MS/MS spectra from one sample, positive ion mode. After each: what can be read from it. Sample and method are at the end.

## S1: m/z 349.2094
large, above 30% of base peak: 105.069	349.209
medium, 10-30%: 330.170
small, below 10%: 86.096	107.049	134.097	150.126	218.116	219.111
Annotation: Ion C17H30N2NaO4+, likely [M+Na]+ of C17H30N2O4; structure open. Likely class: Carboxylic acids and derivatives. Another ion of the same compound would help confirm this. Estimated probability 0.92. Observed at 488 s.

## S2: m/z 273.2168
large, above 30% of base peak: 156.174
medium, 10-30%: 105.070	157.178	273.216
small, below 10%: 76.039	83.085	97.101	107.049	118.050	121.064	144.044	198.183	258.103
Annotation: Ion C14H29N2O3+, likely [M+H]+ of C14H28N2O3; structure open. Likely class: Carboxylic acids and derivatives. Estimated probability 0.98. Observed at 490 s.
Ranked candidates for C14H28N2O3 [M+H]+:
- CCCCCCCCCC(N)CC(=O)NCC(=O)O (in silico) 0.21
- something else 0.79

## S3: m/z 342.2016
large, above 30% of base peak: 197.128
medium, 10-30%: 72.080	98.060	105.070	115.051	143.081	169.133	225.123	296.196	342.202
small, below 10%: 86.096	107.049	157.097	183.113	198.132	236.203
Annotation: Ion C16H28N3O5+, likely [M+H]+ of C16H27N3O5; structure open. Estimated probability 0.80. Observed at 492 s.

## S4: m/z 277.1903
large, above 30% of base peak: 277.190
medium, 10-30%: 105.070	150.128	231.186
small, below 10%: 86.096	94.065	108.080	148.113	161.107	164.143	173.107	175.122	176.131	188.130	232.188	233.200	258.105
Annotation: Ion C16H25N2O2+, likely [M+H]+ of C16H24N2O2; structure open. Estimated probability 0.86. Observed at 495 s.
Ranked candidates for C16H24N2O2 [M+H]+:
- O=C(O)C1CCCC2C3CC(CN12)C1=CCCCN1C3 (in silico) 0.08
- Cn1ccc2c1CC1(C(=O)O)CCCN1C2C(C)(C)C 0.06
- something else 0.86

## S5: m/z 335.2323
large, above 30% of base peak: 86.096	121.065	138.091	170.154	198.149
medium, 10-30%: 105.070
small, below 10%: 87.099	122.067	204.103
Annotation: Ion C19H31N2O3+, likely [M+H]+ of C19H30N2O3; structure open. Estimated probability 0.96. Observed at 495 s.

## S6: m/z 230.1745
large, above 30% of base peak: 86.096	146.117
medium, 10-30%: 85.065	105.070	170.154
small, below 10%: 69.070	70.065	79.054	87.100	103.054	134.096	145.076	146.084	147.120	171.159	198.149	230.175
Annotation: Ion C12H24NO3+, likely [M+H]+ of C12H23NO3; structure open. Likely class: Carboxylic acids and derivatives. Estimated probability 0.99. Observed at 496 s.
Ranked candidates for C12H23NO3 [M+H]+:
- methyl 4-methyl-2-(pentanoylamino)pentanoate, CCCCC(=O)NC(CC(C)C)C(=O)OC 0.10
- something else 0.90

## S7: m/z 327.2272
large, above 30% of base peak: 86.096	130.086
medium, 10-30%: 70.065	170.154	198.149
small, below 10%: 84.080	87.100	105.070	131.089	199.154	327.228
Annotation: Ion formula C17H31N2O4+; adduct and structure open. Likely class: Carboxylic acids and derivatives. Estimated probability 1.00. Observed at 497 s.

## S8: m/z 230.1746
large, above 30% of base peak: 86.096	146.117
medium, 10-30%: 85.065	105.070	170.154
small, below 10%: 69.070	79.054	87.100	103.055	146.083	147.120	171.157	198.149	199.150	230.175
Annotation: Ion C12H24NO3+, likely [M+H]+ of C12H23NO3; structure open. Likely class: Carboxylic acids and derivatives. Estimated probability 0.99. Observed at 498 s.
Ranked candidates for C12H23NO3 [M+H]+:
- methyl 4-methyl-2-(pentanoylamino)pentanoate, CCCCC(=O)NC(CC(C)C)C(=O)OC 0.10
- something else 0.90

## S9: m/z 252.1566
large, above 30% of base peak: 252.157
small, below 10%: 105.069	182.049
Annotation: Ion C12H23NNaO3+, likely [M+Na]+ of C12H23NO3; structure open. Likely class: Carboxylic acids and derivatives. Another ion of the same compound would help confirm this. Estimated probability 0.93. Observed at 498 s.

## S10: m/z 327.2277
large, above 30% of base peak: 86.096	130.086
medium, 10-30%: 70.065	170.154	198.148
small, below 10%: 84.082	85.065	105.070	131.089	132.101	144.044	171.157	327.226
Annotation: Ion formula C17H31N2O4+; adduct and structure open. Likely class: Carboxylic acids and derivatives. Estimated probability 1.00. Observed at 498 s.

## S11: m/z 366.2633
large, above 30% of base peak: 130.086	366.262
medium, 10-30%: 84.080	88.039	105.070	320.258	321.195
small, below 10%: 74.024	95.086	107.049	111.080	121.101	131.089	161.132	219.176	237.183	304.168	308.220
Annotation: Ion C21H36NO4+, likely [M+H]+ of C21H35NO4; structure open. Estimated probability 0.83. Observed at 498 s.

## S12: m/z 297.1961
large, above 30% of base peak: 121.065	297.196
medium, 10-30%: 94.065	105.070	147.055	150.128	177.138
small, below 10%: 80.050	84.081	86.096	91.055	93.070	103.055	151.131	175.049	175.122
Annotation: Ion C19H25N2O+, likely [M+H]+ of C19H24N2O; structure open. Estimated probability 0.89. Observed at 499 s.

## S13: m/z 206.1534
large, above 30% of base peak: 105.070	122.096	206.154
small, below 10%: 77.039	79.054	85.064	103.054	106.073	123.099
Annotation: Ion C13H20NO+, likely [M+H]+ of C13H19NO; structure open. Likely class: Fatty Acyls. Estimated probability 0.98. Observed at 499 s.
Ranked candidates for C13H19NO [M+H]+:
- N-(2-phenylethyl)pentanamide, CCCCC(=O)NCCc1ccccc1 0.19
- 3-methyl-n-(2-phenylethyl)butanamide, CC(C)CC(=O)NCCc1ccccc1 0.19
- 2-Methylbutyric acid 2-phenylethylamide, CCC(C)C(=O)NCCc1ccccc1 0.03
- something else 0.59

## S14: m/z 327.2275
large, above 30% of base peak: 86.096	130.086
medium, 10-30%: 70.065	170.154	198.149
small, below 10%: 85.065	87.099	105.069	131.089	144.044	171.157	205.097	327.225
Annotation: Ion formula C17H31N2O4+; adduct and structure open. Likely class: Carboxylic acids and derivatives. Estimated probability 1.00. Observed at 499 s.

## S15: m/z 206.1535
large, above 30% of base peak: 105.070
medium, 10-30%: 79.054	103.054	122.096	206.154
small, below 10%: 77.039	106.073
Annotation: Ion C13H20NO+, likely [M+H]+ of C13H19NO; structure open. Estimated probability 0.99. Observed at 500 s.
Ranked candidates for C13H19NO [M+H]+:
- 3-methyl-n-(2-phenylethyl)butanamide, CC(C)CC(=O)NCCc1ccccc1 0.14
- N-(2-phenylethyl)pentanamide, CCCCC(=O)NCCc1ccccc1 0.07
- 2-Methylbutyric acid 2-phenylethylamide, CCC(C)C(=O)NCCc1ccccc1 0.06
- something else 0.73

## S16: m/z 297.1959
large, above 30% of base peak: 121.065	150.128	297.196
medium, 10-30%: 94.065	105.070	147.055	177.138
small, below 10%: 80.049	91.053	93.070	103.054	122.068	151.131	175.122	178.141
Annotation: Ion C19H25N2O+, likely [M+H]+ of C19H24N2O; structure open. Estimated probability 0.89. Observed at 501 s.

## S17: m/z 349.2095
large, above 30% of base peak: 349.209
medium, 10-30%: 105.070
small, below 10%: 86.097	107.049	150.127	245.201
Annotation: Ion C17H30N2NaO4+, likely [M+Na]+ of C17H30N2O4; structure open. Likely class: Carboxylic acids and derivatives. Another ion of the same compound would help confirm this. Estimated probability 0.92. Observed at 502 s.

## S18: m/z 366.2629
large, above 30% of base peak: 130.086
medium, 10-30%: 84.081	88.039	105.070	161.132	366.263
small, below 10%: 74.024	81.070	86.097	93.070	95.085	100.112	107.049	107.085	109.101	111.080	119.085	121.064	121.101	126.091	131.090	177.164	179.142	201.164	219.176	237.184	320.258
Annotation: Ion C21H36NO4+, likely [M+H]+ of C21H35NO4; structure open. Estimated probability 0.84. Observed at 505 s.

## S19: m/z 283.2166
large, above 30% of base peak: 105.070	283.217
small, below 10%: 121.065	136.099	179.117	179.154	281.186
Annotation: Ion formula C19H27N2+; adduct and structure open. Estimated probability 0.99. Observed at 506 s.

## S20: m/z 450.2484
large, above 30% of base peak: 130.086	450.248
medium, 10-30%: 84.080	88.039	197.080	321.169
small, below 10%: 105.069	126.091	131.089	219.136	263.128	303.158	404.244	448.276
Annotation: Precursor ion composition C24H36NO7+; no structure assigned. Observed at 507 s.

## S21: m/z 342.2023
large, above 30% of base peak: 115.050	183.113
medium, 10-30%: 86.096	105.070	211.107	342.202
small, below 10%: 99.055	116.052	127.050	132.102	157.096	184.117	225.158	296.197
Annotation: Best formula C16H27N3O5 as [M+H]+; not identified further. Observed at 508 s.

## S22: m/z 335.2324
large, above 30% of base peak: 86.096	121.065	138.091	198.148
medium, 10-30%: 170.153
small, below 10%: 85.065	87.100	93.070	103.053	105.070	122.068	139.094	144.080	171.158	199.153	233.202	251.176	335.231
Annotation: Ion C19H31N2O3+, likely [M+H]+ of C19H30N2O3; structure open. Estimated probability 0.96. Observed at 509 s.

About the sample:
Source: Pseudoalteromonas
Acquired on: impact II
Sample metadata: extract: fresh (wet) material; material: bacterial culture from coral isolate
Tags: microbeMAAST, Burkholderia, Virbrio
